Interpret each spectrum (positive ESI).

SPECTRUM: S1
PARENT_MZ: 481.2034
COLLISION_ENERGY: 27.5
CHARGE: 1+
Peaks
m=69.034 i=0.123 <C4H5O+>
m=85.029 i=0.819 <C4H5O2+>
m=97.029 i=0.330 <C5H5O2+>
m=127.039 i=0.232 <C6H7O3+>
m=136.076 i=0.150 <C8H10NO+>
m=140.071 i=0.585 <C7H10NO2+>
m=145.050 i=0.343 <C6H9O4+>
m=152.071 i=0.137 <C8H10NO2+>
m=163.060 i=0.157 <C6H11O5+>
m=164.071 i=0.205 <C9H10NO2+>
m=178.086 i=0.164 <C10H12NO2+>
m=182.081 i=1.000 <C9H12NO3+>
m=206.081 i=0.518 <C11H12NO3+>
m=302.124 i=0.163 <C13H20NO7+ (C6H13NO5 lost)>
//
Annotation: C19H33N2O12+; most likely C19H29NO12 as [M+NH4]+. No structure assigned. Estimated probability 0.95.

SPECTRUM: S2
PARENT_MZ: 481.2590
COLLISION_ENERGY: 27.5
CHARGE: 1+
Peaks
m=69.071 i=0.237 <C5H9+>
m=123.044 i=1.000 <C7H7O2+>
m=131.049 i=0.145 <C9H7O+>
m=137.060 i=0.281 <C8H9O2+>
m=149.060 i=0.130 <C9H9O2+>
m=151.076 i=0.119 <C9H11O2+>
m=161.060 i=0.187 <C10H9O2+>
m=163.076 i=0.164 <C10H11O2+>
m=175.076 i=0.278 <C11H11O2+>
m=189.091 i=0.181 <C12H13O2+>
m=191.107 i=0.138 <C12H15O2+>
m=205.123 i=0.150 <C13H17O2+>
m=463.248 i=0.429 <C29H35O5+ (H2O lost)>
m=481.260 i=0.391 <precursor>
//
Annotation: The ion is C29H37O6+. Estimated probability 1.00.

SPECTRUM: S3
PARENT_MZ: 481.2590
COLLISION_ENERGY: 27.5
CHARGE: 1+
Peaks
m=69.071 i=0.231 <C5H9+>
m=123.044 i=1.000 <C7H7O2+>
m=131.050 i=0.125 <C9H7O+>
m=137.060 i=0.201 <C8H9O2+>
m=149.061 i=0.102 <C9H9O2+>
m=161.060 i=0.149 <C10H9O2+>
m=163.076 i=0.112 <C10H11O2+>
m=175.076 i=0.261 <C11H11O2+>
m=189.091 i=0.136 <C12H13O2+>
m=205.123 i=0.119 <C13H17O2+>
m=217.123 i=0.110 <C14H17O2+>
m=231.138 i=0.115 <C15H19O2+>
m=463.248 i=0.394 <C29H35O5+ (H2O lost)>
m=481.259 i=0.357 <precursor>
//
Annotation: The ion is C29H37O6+. Estimated probability 1.00.

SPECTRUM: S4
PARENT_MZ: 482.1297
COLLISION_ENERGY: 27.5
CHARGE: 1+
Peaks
m=78.035 i=0.076 <C5H4N+>
m=81.034 i=0.134 <C5H5O+>
m=85.029 i=0.065 <C4H5O2+>
m=106.029 i=0.324 <C6H4NO+>
m=109.029 i=0.084 <C6H5O2+>
m=123.044 i=0.086 <C7H7O2+>
m=124.040 i=1.000 <C6H6NO2+>
m=135.044 i=0.196 <C8H7O2+>
m=151.039 i=0.083 <C8H7O3+>
m=179.034 i=0.500 <C9H7O4+>
m=197.044 i=0.082 <C9H9O5+>
m=250.071 i=0.195 <C12H12NO5+>
m=268.082 i=0.784 <C12H14NO6+>
m=434.108 i=0.221 <C20H20NO10+ (CH4O2 lost)>
//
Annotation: The ion is best explained as C21H24NO12+.

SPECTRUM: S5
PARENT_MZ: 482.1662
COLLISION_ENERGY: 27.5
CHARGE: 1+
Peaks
m=69.034 i=0.120 <C4H5O+>
m=78.035 i=0.179 <C5H4N+>
m=81.034 i=0.274 <C5H5O+>
m=85.029 i=0.089 <C4H5O2+>
m=106.029 i=0.672 <C6H4NO+>
m=107.050 i=0.068 <C7H7O+>
m=109.029 i=0.160 <C6H5O2+>
m=124.040 i=1.000 <C6H6NO2+>
m=127.039 i=0.070 <C6H7O3+>
m=137.060 i=0.095 <C8H9O2+>
m=147.044 i=0.052 <C9H7O2+>
m=250.071 i=0.360 <C12H12NO5+>
m=268.082 i=0.395 <C12H14NO6+>
m=434.145 i=0.265 <C21H24NO9+ (CH4O2 lost)>
//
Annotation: C22H28NO11+; most likely C22H27NO11 as [M+H]+. No structure assigned. Likely class: Organooxygen compounds. Estimated probability 0.99.
Possible structures for C22H27NO11 [M+H]+ (probability): COc1cc(C(O)C(O)CO)ccc1OC1OC(COC(=O)c2cccnc2)C(O)C(O)C1O (in silico): 0.13; not listed: 0.87

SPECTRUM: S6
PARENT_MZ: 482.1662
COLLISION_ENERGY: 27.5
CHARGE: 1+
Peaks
m=69.034 i=0.099 <C4H5O+>
m=70.066 i=0.083 <C4H8N+>
m=78.035 i=0.165 <C5H4N+>
m=81.034 i=0.251 <C5H5O+>
m=85.029 i=0.092 <C4H5O2+>
m=106.029 i=0.587 <C6H4NO+>
m=109.029 i=0.156 <C6H5O2+>
m=124.040 i=1.000 <C6H6NO2+>
m=127.039 i=0.092 <C6H7O3+>
m=137.060 i=0.132 <C8H9O2+>
m=147.044 i=0.066 <C9H7O2+>
m=250.071 i=0.351 <C12H12NO5+>
m=268.082 i=0.472 <C12H14NO6+>
m=464.154 i=0.060
//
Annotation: C22H28NO11+; most likely C22H27NO11 as [M+H]+. No structure assigned. Likely class: Organooxygen compounds. Estimated probability 0.99.
Possible structures for C22H27NO11 [M+H]+ (probability): COc1cc(C(O)C(O)CO)ccc1OC1OC(COC(=O)c2cccnc2)C(O)C(O)C1O (in silico): 0.13; not listed: 0.87

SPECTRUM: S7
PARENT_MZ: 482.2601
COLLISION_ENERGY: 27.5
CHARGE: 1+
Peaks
m=57.034 i=0.039 <C3H5O+>
m=69.034 i=0.147 <C4H5O+>
m=71.050 i=0.106
m=81.071 i=0.147 <C6H9+>
m=85.029 i=0.122 <C4H5O2+>
m=87.045 i=0.114 <C4H7O2+>
m=93.071 i=0.102 <C7H9+>
m=97.029 i=0.163 <C5H5O2+>
m=107.086 i=0.071 <C8H11+>
m=115.039 i=0.256 <C5H7O3+>
m=133.050 i=0.248 <C5H9O4+>
m=135.117 i=0.171 <C10H15+>
m=153.128 i=1.000 <C10H17O+>
m=295.103 i=0.034 <C11H19O9+ (C10H21NO2 lost)>
//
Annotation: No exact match. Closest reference: a known compound, CC(O)C=CC1C(C)CC(OC2OC(COC3OCC(O)(CO)C3O)C(O)C(O)C2O)CC1(C)C ([M+NH4]+ 524.3065), shifted by -42.0470 (-C3H6). (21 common, 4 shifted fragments) Ion C21H40NO11+, neutral C21H36O11. Treat the relationship as a lead only.

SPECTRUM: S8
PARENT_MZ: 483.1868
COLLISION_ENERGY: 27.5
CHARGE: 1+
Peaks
m=69.071 i=0.203 <C5H9+>
m=79.055 i=0.089 <C6H7+>
m=97.065 i=0.773 <C6H9O+>
m=135.044 i=0.059 <C8H7O2+>
m=159.044 i=0.083 <C10H7O2+>
m=161.024 i=0.243 <C9H5O3+>
m=163.039 i=0.502 <C9H7O3+>
m=173.024 i=0.463
m=191.034 i=0.089 <C10H7O4+>
m=215.071 i=0.759 <C13H11O3+>
m=241.087 i=0.146 <C15H13O3+>
m=259.097 i=0.251 <C15H15O4+>
m=273.113 i=0.133 <C16H17O4+>
m=291.123 i=1.000 <C16H19O5+ (C7H12O6 lost)>
//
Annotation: C23H31O11+; most likely C23H30O11 as [M+H]+. No structure assigned. Estimated probability 0.92.

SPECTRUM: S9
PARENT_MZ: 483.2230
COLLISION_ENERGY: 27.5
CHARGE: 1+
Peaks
m=79.055 i=0.408 <C6H7+>
m=81.071 i=0.550 <C6H9+>
m=83.050 i=0.689 <C5H7O+>
m=91.055 i=0.645 <C7H7+>
m=93.071 i=0.695 <C7H9+>
m=95.086 i=0.738 <C7H11+>
m=105.070 i=1.000 <C8H9+>
m=119.086 i=0.415 <C9H11+>
m=131.086 i=0.578 <C10H11+>
m=133.101 i=0.511 <C10H13+>
m=157.101 i=0.421 <C12H13+>
m=159.117 i=0.622 <C12H15+>
m=161.097 i=0.417 <C11H13O+>
m=217.159 i=0.905 <C15H21O+>
//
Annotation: The ion is C24H35O10+. Estimated probability 0.99.

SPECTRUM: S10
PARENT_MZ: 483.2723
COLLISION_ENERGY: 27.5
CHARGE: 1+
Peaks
m=55.055 i=0.194 <C4H7+>
m=57.034 i=0.058 <C3H5O+>
m=57.071 i=0.085 <C4H9+>
m=67.055 i=0.029
m=69.071 i=0.230 <C5H9+>
m=71.086 i=0.051 <C5H11+>
m=81.071 i=0.054 <C6H9+>
m=83.086 i=0.210 <C6H11+>
m=95.086 i=0.031
m=97.102 i=0.113 <C7H13+>
m=98.985 i=0.080 <H4O4P+>
m=111.117 i=0.033
m=155.011 i=0.048 <C3H8O5P+>
m=311.258 i=1.000 <C19H35O3+ (C3H9O6P lost)>
//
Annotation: C22H44O9P+; most likely C22H43O9P as [M+H]+. No structure assigned. Estimated probability 0.98.

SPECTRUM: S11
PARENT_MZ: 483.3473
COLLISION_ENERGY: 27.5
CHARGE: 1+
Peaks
m=95.086 i=0.383 <C7H11+>
m=105.070 i=0.320 <C8H9+>
m=107.086 i=0.282 <C8H11+>
m=119.086 i=0.279 <C9H11+>
m=121.101 i=0.292 <C9H13+>
m=131.086 i=0.302 <C10H11+>
m=159.117 i=0.303 <C12H15+>
m=173.133 i=0.933 <C13H17+>
m=187.148 i=1.000 <C14H19+>
m=191.180 i=0.847 <C14H23+>
m=203.180 i=0.429 <C15H23+>
m=233.154 i=0.353 <C15H21O2+>
m=247.170 i=0.482
m=437.342 i=0.273 <C30H45O2+ (CH2O2 lost)>
//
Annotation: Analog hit: 3-O-acetyl-11-hydroxy-beta-boswellic acid | CC(=O)OC1CCC2(C)C(CCC3(C)C2C(O)C=C2C4C(C)C(C)CCC4(C)CCC23C)C1(C)C(=O)O | [M+H-H2O]+ | delta -14.0157 | -CH2. 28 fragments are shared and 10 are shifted. That gives C31H47O4+. The formula is firmer than the structure.

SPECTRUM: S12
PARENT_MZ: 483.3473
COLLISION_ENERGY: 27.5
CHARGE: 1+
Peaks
m=69.071 i=0.469 <C5H9+>
m=81.071 i=0.713 <C6H9+>
m=93.071 i=0.209 <C7H9+>
m=95.086 i=0.470 <C7H11+>
m=107.086 i=0.249 <C8H11+>
m=109.102 i=0.356 <C8H13+>
m=121.102 i=0.165 <C9H13+>
m=123.117 i=0.259 <C9H15+>
m=137.133 i=0.246 <C10H17+>
m=167.071 i=1.000 <C9H11O3+>
m=193.087 i=0.165 <C11H13O3+>
m=219.102 i=0.234 <C13H15O3+>
m=303.196 i=0.342 <C19H27O3+ (C12H20O lost)>
m=483.347 i=0.386 <precursor>
//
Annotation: The ion is C31H47O4+. Estimated probability 0.98.

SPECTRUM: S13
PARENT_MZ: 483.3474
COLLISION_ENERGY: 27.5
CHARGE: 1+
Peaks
m=67.055 i=0.136 <C5H7+>
m=69.071 i=0.130 <C5H9+>
m=81.071 i=0.316 <C6H9+>
m=93.071 i=0.157 <C7H9+>
m=95.086 i=0.281 <C7H11+>
m=107.086 i=0.155 <C8H11+>
m=109.102 i=0.179 <C8H13+>
m=167.071 i=1.000 <C9H11O3+>
m=193.086 i=0.178 <C11H13O3+>
m=207.102 i=0.251 <C12H15O3+>
m=219.102 i=0.172 <C13H15O3+>
m=221.118 i=0.155 <C13H17O3+>
m=233.117 i=0.143 <C14H17O3+>
m=483.346 i=0.335 <precursor>
//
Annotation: The ion is C31H47O4+. Estimated probability 0.98.

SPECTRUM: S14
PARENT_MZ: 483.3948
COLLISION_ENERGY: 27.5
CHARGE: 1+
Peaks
m=115.055 i=0.037
m=117.058 i=0.020
m=132.081 i=0.063 <C9H10N+>
m=148.076 i=0.093 <C9H10NO+>
m=160.076 i=1.000 <C10H10NO+>
m=167.071 i=0.021
m=191.118 i=0.126 <C11H15N2O+>
m=440.354 i=0.027
m=452.354 i=0.021
m=483.396 i=0.147 <precursor>
//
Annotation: The ion is C31H51N2O2+. Estimated probability 0.97.

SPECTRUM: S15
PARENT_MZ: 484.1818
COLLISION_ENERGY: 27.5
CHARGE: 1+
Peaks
m=72.082 i=0.055 <C4H10N+>
m=91.055 i=0.054 <C7H7+>
m=119.050 i=0.179 <C8H7O+>
m=147.044 i=1.000 <C9H7O2+>
m=231.067 i=0.041 <C13H11O4+>
m=395.098 i=0.027
m=413.108 i=0.026
m=484.182 i=0.036 <precursor>
//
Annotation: Tentative composition C22H30NO11+. Estimated probability 0.78.

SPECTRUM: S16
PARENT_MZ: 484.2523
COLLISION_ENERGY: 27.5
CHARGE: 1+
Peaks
m=69.998 i=0.008
m=70.066 i=0.005 <C4H8N+>
m=125.096 i=0.005 <C8H13O+>
m=164.071 i=0.030 <C9H10NO2+>
m=179.092 i=0.005 <C7H15O5+>
m=201.037 i=0.005 <C6H10NaO6+>
m=304.189 i=0.007 <C16H27NNaO3+ (C6H12O6 lost)>
m=322.199 i=0.050 <C16H29NNaO4+ (C6H10O5 lost)>
m=466.241 i=0.011 <C22H37NNaO8+ (H2O lost)>
m=484.252 i=1.000 <precursor>
//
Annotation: Tentative composition C22H39NNaO9+. Estimated probability 0.80.

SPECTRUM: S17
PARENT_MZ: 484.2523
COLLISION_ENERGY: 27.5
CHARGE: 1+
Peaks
m=70.066 i=0.006 <C4H8N+>
m=84.081 i=0.005 <C5H10N+>
m=85.029 i=0.006 <C4H5O2+>
m=91.055 i=0.006 <C7H7+>
m=95.086 i=0.006 <C7H11+>
m=109.102 i=0.005 <C8H13+>
m=128.071 i=0.008 <C6H10NO2+>
m=147.044 i=0.006 <C9H7O2+>
m=201.037 i=0.006 <C6H10NaO6+>
m=304.189 i=0.009 <C16H27NNaO3+ (C6H12O6 lost)>
m=322.199 i=0.053 <C16H29NNaO4+ (C6H10O5 lost)>
m=377.017 i=0.006
m=466.244 i=0.009 <C22H37NNaO8+ (H2O lost)>
m=484.252 i=1.000 <precursor>
//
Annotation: Tentative composition C22H39NNaO9+. Estimated probability 0.77.

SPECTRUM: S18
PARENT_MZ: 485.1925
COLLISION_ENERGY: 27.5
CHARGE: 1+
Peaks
m=81.034 i=0.028
m=91.055 i=0.056 <C7H7+>
m=115.055 i=0.025
m=119.050 i=0.161 <C8H7O+>
m=132.081 i=0.041 <C9H10N+>
m=145.065 i=0.026
m=146.060 i=0.036
m=147.044 i=0.796 <C9H7O2+>
m=160.076 i=1.000 <C10H10NO+>
m=177.103 i=0.168 <C10H13N2O+>
m=238.086 i=0.025
m=306.113 i=0.052 <C19H16NO3+ (C6H13NO5 lost)>
m=309.097 i=0.025
m=485.193 i=0.102 <precursor>
//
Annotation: C25H29N2O8+; most likely C25H28N2O8 as [M+H]+. No structure assigned. Estimated probability 0.96.
Possible structures for C25H28N2O8 [M+H]+ (probability): O=C(C=Cc1ccc(O)cc1)NCCc1c[nH]c2ccc(OC3OC(CO)C(O)C(O)C3O)cc12: 0.27; O=C(C=Cc1ccc(OC2OC(CO)C(O)C(O)C2O)cc1)NCCc1c[nH]c2ccc(O)cc12 (in silico): 0.06; not listed: 0.67

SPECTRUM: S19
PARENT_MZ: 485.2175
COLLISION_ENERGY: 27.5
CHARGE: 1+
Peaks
m=151.076 i=1.000 <C9H11O2+>
m=174.068 i=0.092
m=188.083 i=0.114 <C12H12O2+•>
m=189.091 i=0.402 <C12H13O2+>
m=191.070 i=0.374 <C11H11O3+>
m=201.091 i=0.587 <C13H13O2+>
m=203.107 i=0.293 <C13H15O2+>
m=219.102 i=0.266 <C13H15O3+>
m=231.102 i=0.111 <C14H15O3+>
m=249.112 i=0.118 <C14H17O4+>
m=379.154 i=0.120 <C23H23O5+ (C4H10O3 lost)>
m=391.154 i=0.151 <C24H23O5+ (C3H10O3 lost)>
m=409.165 i=0.208 <C24H25O6+ (C3H8O2 lost)>
m=427.176 i=0.344 <C24H27O7+ (C3H6O lost)>
//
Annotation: The ion is C27H33O8+. Estimated probability 0.98.

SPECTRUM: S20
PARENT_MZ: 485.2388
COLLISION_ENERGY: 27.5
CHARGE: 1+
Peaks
m=69.034 i=0.543 <C4H5O+>
m=81.034 i=0.550 <C5H5O+>
m=81.071 i=1.000 <C6H9+>
m=85.029 i=0.904 <C4H5O2+>
m=93.071 i=0.608 <C7H9+>
m=105.070 i=0.829 <C8H9+>
m=107.086 i=0.603 <C8H11+>
m=109.102 i=0.525 <C8H13+>
m=119.086 i=0.590 <C9H11+>
m=121.102 i=0.454 <C9H13+>
m=127.039 i=0.604 <C6H7O3+>
m=133.101 i=0.532 <C10H13+>
m=147.117 i=0.633 <C11H15+>
m=219.174 i=0.525 <C15H23O+>
//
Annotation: The ion is C24H37O10+. Estimated probability 0.98.

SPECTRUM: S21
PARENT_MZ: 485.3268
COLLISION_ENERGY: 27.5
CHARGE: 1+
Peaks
m=79.055 i=0.255 <C6H7+>
m=81.071 i=0.802 <C6H9+>
m=91.055 i=0.177 <C7H7+>
m=93.071 i=0.187 <C7H9+>
m=95.086 i=0.170 <C7H11+>
m=105.070 i=0.220 <C8H9+>
m=107.086 i=0.272 <C8H11+>
m=109.065 i=0.310 <C7H9O+>
m=119.086 i=0.349 <C9H11+>
m=133.101 i=0.285 <C10H13+>
m=149.096 i=0.273 <C10H13O+>
m=161.097 i=0.153 <C11H13O+>
m=395.259 i=0.290 <C26H35O3+ (C4H10O2 lost)>
m=413.269 i=1.000 <C26H37O4+ (C4H8O lost)>
//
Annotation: The ion is C30H45O5+. Estimated probability 1.00.

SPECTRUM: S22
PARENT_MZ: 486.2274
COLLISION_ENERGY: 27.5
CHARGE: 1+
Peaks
m=67.055 i=0.297 <C5H7+>
m=76.022 i=0.553 <C2H6NS+>
m=81.071 i=0.272 <C6H9+>
m=84.045 i=0.188 <C4H6NO+>
m=95.086 i=0.420 <C7H11+>
m=109.102 i=0.259 <C8H13+>
m=116.017 i=0.208 <C4H6NOS+>
m=151.148 i=0.179 <C11H19+>
m=162.022 i=0.359 <C5H8NO3S+>
m=179.049 i=1.000
m=179.143 i=0.346 <C12H19O+>
m=259.097 i=0.171
m=308.091 i=0.191 <C10H18N3O6S+ (C12H18O lost)>
m=411.196 i=0.204 <C20H31N2O5S+ (C2H5NO2 lost)>
//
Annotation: C22H36N3O7S+; most likely C22H35N3O7S as [M+H]+. No structure assigned. Estimated probability 0.90.
Possible structures for C22H35N3O7S [M+H]+ (probability): CCCCCCCC=CC=CC(=O)NC(CCC(=O)NC(CS)C(=O)NCC(=O)O)C(=O)O (in silico): 0.11; CCCCCC=CC=CC(CC=O)SCC(NC(=O)CCC(N)C(=O)O)C(=O)NCC(=O)O (in silico): 0.03; not listed: 0.86

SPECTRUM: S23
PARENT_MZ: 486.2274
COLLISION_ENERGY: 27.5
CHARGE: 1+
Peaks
m=67.055 i=0.297 <C5H7+>
m=76.022 i=0.553 <C2H6NS+>
m=81.071 i=0.272 <C6H9+>
m=84.045 i=0.188 <C4H6NO+>
m=95.086 i=0.420 <C7H11+>
m=109.102 i=0.259 <C8H13+>
m=116.017 i=0.208 <C4H6NOS+>
m=151.148 i=0.179 <C11H19+>
m=162.022 i=0.359 <C5H8NO3S+>
m=179.049 i=1.000
m=179.143 i=0.346 <C12H19O+>
m=259.097 i=0.171
m=308.091 i=0.191 <C10H18N3O6S+ (C12H18O lost)>
m=411.196 i=0.204 <C20H31N2O5S+ (C2H5NO2 lost)>
//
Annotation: C22H36N3O7S+; most likely C22H35N3O7S as [M+H]+. No structure assigned. Likely class: Carboxylic acids and derivatives. Estimated probability 0.90.
Possible structures for C22H35N3O7S [M+H]+ (probability): CCCCCCCC=CC=CC(=O)NC(CCC(=O)NC(CS)C(=O)NCC(=O)O)C(=O)O (in silico): 0.11; CCCCCC=CC=CC(CC=O)SCC(NC(=O)CCC(N)C(=O)O)C(=O)NCC(=O)O (in silico): 0.03; not listed: 0.86

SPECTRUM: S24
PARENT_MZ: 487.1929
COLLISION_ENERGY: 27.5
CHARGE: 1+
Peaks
m=69.034 i=0.133 <C4H5O+>
m=70.066 i=0.036
m=71.050 i=0.041 <C4H7O+>
m=81.034 i=0.141 <C5H5O+>
m=86.097 i=0.030
m=99.045 i=0.065 <C5H7O2+>
m=118.066 i=0.030
m=145.076 i=0.054 <C9H9N2+>
m=147.092 i=0.054 <C9H11N2+>
m=173.071 i=0.087 <C10H9N2O+>
m=175.087 i=0.074 <C10H11N2O+>
m=191.082 i=1.000 <C10H11N2O2+>
m=307.129 i=0.292 <C15H19N2O5+ (C6H12O6 lost)>
m=325.140 i=0.877 <C15H21N2O6+ (C6H10O5 lost)>
//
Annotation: The ion is C21H31N2O11+. Estimated probability 0.94.

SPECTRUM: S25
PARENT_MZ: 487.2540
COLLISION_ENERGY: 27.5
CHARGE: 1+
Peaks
m=55.055 i=0.428 <C4H7+>
m=69.071 i=0.518 <C5H9+>
m=81.071 i=0.791 <C6H9+>
m=85.029 i=0.614 <C4H5O2+>
m=91.055 i=0.409 <C7H7+>
m=93.070 i=0.916 <C7H9+>
m=95.086 i=0.857 <C7H11+>
m=107.086 i=1.000 <C8H11+>
m=121.102 i=0.435 <C9H13+>
m=123.117 i=0.461 <C9H15+>
m=135.117 i=0.951 <C10H15+>
m=149.133 i=0.701 <C11H17+>
m=151.075 i=0.714 <C9H11O2+>
m=221.190 i=0.692 <C15H25O+>
//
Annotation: The ion is C24H39O10+. Estimated probability 0.95.

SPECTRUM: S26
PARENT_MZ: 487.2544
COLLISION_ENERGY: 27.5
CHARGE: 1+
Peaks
m=81.071 i=0.972 <C6H9+>
m=85.029 i=0.692 <C4H5O2+>
m=93.071 i=0.638 <C7H9+>
m=95.086 i=0.795 <C7H11+>
m=105.070 i=0.566 <C8H9+>
m=107.086 i=0.900 <C8H11+>
m=109.102 i=0.614 <C8H13+>
m=119.086 i=0.918 <C9H11+>
m=123.117 i=0.434 <C9H15+>
m=133.101 i=0.541 <C10H13+>
m=135.117 i=1.000 <C10H15+>
m=147.117 i=0.400 <C11H15+>
m=203.180 i=0.883 <C15H23+>
m=221.191 i=0.475 <C15H25O+>
//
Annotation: The ion is C24H39O10+. Estimated probability 0.95.

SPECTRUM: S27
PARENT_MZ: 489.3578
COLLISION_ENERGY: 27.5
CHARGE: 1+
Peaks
m=55.055 i=0.121 <C4H7+>
m=67.055 i=0.598 <C5H7+>
m=79.055 i=0.227 <C6H7+>
m=81.071 i=0.305 <C6H9+>
m=91.055 i=0.194 <C7H7+>
m=93.071 i=0.279 <C7H9+>
m=95.086 i=0.202 <C7H11+>
m=105.070 i=0.186 <C8H9+>
m=107.086 i=0.152 <C8H11+>
m=109.102 i=0.340 <C8H13+>
m=119.086 i=0.210 <C9H11+>
m=131.086 i=0.119 <C10H11+>
m=133.101 i=0.116 <C10H13+>
m=489.358 i=1.000 <precursor>
//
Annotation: The ion is C30H49O5+. Estimated probability 1.00.

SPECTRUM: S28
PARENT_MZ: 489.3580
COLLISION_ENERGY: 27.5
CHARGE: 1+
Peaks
m=55.055 i=0.131 <C4H7+>
m=67.055 i=0.639 <C5H7+>
m=79.055 i=0.222 <C6H7+>
m=81.071 i=0.286 <C6H9+>
m=91.055 i=0.166 <C7H7+>
m=93.071 i=0.268 <C7H9+>
m=95.086 i=0.178 <C7H11+>
m=105.070 i=0.165 <C8H9+>
m=107.086 i=0.145 <C8H11+>
m=109.102 i=0.366 <C8H13+>
m=119.086 i=0.209 <C9H11+>
m=121.102 i=0.138 <C9H13+>
m=133.101 i=0.118 <C10H13+>
m=489.358 i=1.000 <precursor>
//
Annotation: The ion is C30H49O5+. Estimated probability 1.00.

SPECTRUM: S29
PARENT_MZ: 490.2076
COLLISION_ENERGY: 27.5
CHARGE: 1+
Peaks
m=69.034 i=0.035
m=85.029 i=0.070 <C4H5O2+>
m=89.039 i=0.032
m=91.055 i=0.041 <C7H7+>
m=93.071 i=0.064 <C7H9+>
m=103.055 i=0.036
m=117.034 i=0.112 <C8H5O+>
m=121.065 i=0.437 <C8H9O+>
m=145.029 i=0.420 <C9H5O2+>
m=149.060 i=0.035
m=152.107 i=0.041 <C9H14NO+>
m=177.055 i=0.813 <C10H9O3+>
m=328.155 i=1.000 <C19H22NO4+ (C6H10O5 lost)>
m=490.209 i=0.058 <precursor>
//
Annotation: C25H32NO9+; most likely C25H31NO9 as [M+H]+. No structure assigned. Estimated probability 0.96.

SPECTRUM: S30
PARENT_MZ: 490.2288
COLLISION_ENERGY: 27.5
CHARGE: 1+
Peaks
m=85.029 i=0.291 <C4H5O2+>
m=87.008 i=0.084 <C3H3O3+>
m=97.029 i=0.112 <C5H5O2+>
m=109.029 i=0.082 <C6H5O2+>
m=109.065 i=0.131 <C7H9O+>
m=121.102 i=0.135 <C9H13+>
m=123.117 i=0.152 <C9H15+>
m=127.039 i=0.122 <C6H7O3+>
m=137.096 i=0.246 <C9H13O+>
m=147.117 i=0.138 <C11H15+>
m=165.128 i=1.000 <C11H17O+>
m=179.143 i=0.081 <C12H19O+>
m=189.128 i=0.178 <C13H17O+>
m=207.138 i=0.576 <C13H19O2+>
//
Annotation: C22H36NO11+; most likely C22H32O11 as [M+NH4]+. No structure assigned. Estimated probability 0.98.

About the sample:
Source given for the study: Zanthoxylum armatum
Instrument: Q Exactive
Dataset: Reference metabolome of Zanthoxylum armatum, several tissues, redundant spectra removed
